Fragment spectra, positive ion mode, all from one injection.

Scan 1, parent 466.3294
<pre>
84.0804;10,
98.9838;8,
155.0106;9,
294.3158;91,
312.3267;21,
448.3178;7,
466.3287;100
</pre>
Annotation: Likely formula C23H48NO6P ([M+H]+, ion C23H49NO6P+). Class: Glycerophospholipids. Elutes at 860 s.
Assigned peaks: m/z 466.3287 C23H49NO6P+ (precursor); m/z 448.3178 C23H47NO5P+ loss of H2O; m/z 312.3267 C20H42NO+; m/z 294.3158 C20H40N+; m/z 155.0106 C3H8O5P+; m/z 98.9838 H4O4P+; m/z 84.0804 C5H10N+

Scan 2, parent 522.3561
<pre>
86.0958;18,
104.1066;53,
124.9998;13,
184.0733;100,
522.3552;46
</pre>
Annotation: LPC 18:1, C26H52NO7P, [M+H]+; lysophosphatidylcholine by its class-specific fragments. Elutes at 784 s.
Assigned peaks: m/z 522.3552 C26H53NO7P+ (precursor); m/z 184.0733 C5H15NO4P+; m/z 124.9998 C2H6O4P+; m/z 104.1066 C5H14NO+; m/z 86.0958 C5H12N+

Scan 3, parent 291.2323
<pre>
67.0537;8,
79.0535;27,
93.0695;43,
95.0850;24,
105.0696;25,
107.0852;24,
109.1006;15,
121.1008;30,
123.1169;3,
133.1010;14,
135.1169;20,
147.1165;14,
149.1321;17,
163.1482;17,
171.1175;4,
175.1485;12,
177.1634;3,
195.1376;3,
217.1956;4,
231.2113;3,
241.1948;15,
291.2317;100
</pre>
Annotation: Composition C19H31O2+; not identified further. Class: Fatty Acyls. Elutes at 995 s.
Assigned peaks: m/z 291.2317 C19H31O2+ (precursor); m/z 241.1948 C18H25+ loss of CH6O2; m/z 231.2113 C17H27+ loss of C2H4O2; m/z 217.1956 C16H25+ loss of C3H6O2; m/z 195.1376 C12H19O2+ loss of C7H12; m/z 177.1634 C13H21+; m/z 175.1485 C13H19+; m/z 163.1482 C12H19+; m/z 149.1321 C11H17+; m/z 147.1165 C11H15+; m/z 135.1169 C10H15+; m/z 133.1010 C10H13+; m/z 123.1169 C9H15+; m/z 121.1008 C9H13+; m/z 109.1006 C8H13+; m/z 107.0852 C8H11+; m/z 105.0696 C8H9+; m/z 95.0850 C7H11+; m/z 93.0695 C7H9+; m/z 79.0535 C6H7+; m/z 67.0537 C5H7+

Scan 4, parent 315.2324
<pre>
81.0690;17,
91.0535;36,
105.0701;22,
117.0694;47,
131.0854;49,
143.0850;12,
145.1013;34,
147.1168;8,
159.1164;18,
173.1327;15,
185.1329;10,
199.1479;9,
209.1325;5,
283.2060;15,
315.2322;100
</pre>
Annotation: Composition C21H31O2+; not identified further. Elutes at 854 s.
Assigned peaks: m/z 315.2322 C21H31O2+ (precursor); m/z 283.2060 C20H27O+ loss of CH4O; m/z 199.1479 C15H19+; m/z 185.1329 C14H17+; m/z 173.1327 C13H17+; m/z 159.1164 C12H15+; m/z 147.1168 C11H15+; m/z 145.1013 C11H13+; m/z 143.0850 C11H11+; m/z 131.0854 C10H11+; m/z 117.0694 C9H9+; m/z 105.0701 C8H9+; m/z 91.0535 C7H7+; m/z 81.0690 C6H9+

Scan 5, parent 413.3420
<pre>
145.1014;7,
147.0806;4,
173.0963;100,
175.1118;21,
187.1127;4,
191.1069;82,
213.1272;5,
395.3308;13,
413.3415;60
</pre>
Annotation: Level 3: related to the [M+H-H2O]+ ion of Ergosterol peroxide, CC(C)C(C)C=CC(C)C1CCC2C1(C)CCC1C23C=CC2(CC(O)CCC12C)OO3, with +H2 (+2.0157 Da). That gives C28H45O2+. Reads as two more hydrogens (a reduced form). Treat the relationship as a lead only. Elutes at 1047 s.
Assigned peaks: m/z 413.3415 C28H45O2+ (precursor); m/z 395.3308 C28H43O+ loss of H2O; m/z 213.1272 C15H17O+; m/z 191.1069 C12H15O2+; m/z 187.1127 C13H15O+; m/z 175.1118 C12H15O+; m/z 173.0963 C12H13O+; m/z 147.0806 C10H11O+; m/z 145.1014 C11H13+

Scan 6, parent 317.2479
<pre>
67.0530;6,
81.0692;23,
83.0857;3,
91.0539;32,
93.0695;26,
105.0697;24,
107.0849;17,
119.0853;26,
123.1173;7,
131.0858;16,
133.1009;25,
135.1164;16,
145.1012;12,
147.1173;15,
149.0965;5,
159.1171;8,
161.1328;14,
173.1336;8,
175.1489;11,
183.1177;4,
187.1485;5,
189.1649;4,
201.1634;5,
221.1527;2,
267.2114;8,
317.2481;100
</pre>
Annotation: Composition C21H33O2+; not identified further. Elutes at 1033 s.
Assigned peaks: m/z 317.2481 C21H33O2+ (precursor); m/z 267.2114 C20H27+ loss of CH6O2; m/z 221.1527 C14H21O2+ loss of C7H12; m/z 201.1634 C15H21+; m/z 189.1649 C14H21+; m/z 187.1485 C14H19+; m/z 175.1489 C13H19+; m/z 161.1328 C12H17+; m/z 159.1171 C12H15+; m/z 149.0965 C10H13O+; m/z 147.1173 C11H15+; m/z 145.1012 C11H13+; m/z 135.1164 C10H15+; m/z 133.1009 C10H13+; m/z 131.0858 C10H11+; m/z 123.1173 C9H15+; m/z 119.0853 C9H11+; m/z 107.0849 C8H11+; m/z 105.0697 C8H9+; m/z 93.0695 C7H9+; m/z 91.0539 C7H7+; m/z 83.0857 C6H11+; m/z 81.0692 C6H9+; m/z 67.0530 C5H7+

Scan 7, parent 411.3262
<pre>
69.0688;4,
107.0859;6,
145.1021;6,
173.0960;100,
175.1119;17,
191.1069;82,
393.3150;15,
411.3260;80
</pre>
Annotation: Composition C28H43O2+; not identified further. Class: Steroids and steroid derivatives. Elutes at 1012 s.
Assigned peaks: m/z 411.3260 C28H43O2+ (precursor); m/z 393.3150 C28H41O+ loss of H2O; m/z 191.1069 C12H15O2+; m/z 175.1119 C12H15O+; m/z 173.0960 C12H13O+; m/z 145.1021 C11H13+; m/z 107.0859 C8H11+; m/z 69.0688 C5H9+

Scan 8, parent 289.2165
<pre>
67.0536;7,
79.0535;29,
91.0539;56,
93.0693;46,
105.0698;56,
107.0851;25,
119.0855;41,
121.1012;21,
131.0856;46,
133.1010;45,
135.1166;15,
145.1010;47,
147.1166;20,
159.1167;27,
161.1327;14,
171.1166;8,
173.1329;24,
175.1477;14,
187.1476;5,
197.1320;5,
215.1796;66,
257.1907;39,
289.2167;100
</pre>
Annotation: Composition C19H29O2+; not identified further. Elutes at 964 s.
Assigned peaks: m/z 289.2167 C19H29O2+ (precursor); m/z 257.1907 C18H25O+ loss of CH4O; m/z 215.1796 C16H23+ loss of C3H6O2; m/z 187.1476 C14H19+; m/z 175.1477 C13H19+; m/z 173.1329 C13H17+; m/z 171.1166 C13H15+; m/z 161.1327 C12H17+; m/z 159.1167 C12H15+; m/z 147.1166 C11H15+; m/z 145.1010 C11H13+; m/z 135.1166 C10H15+; m/z 133.1010 C10H13+; m/z 131.0856 C10H11+; m/z 121.1012 C9H13+; m/z 119.0855 C9H11+; m/z 107.0851 C8H11+; m/z 105.0698 C8H9+; m/z 93.0693 C7H9+; m/z 91.0539 C7H7+; m/z 79.0535 C6H7+; m/z 67.0536 C5H7+

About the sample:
Sample origin: Montastraea cavernosa
MS platform: impact II
Preparation in this study: Syringe samples from corals extracted with solvent; LC-MS/MS on a Bruker impact II QTOF.
Health: apparently healthy
Material: coral syringe sample
Study: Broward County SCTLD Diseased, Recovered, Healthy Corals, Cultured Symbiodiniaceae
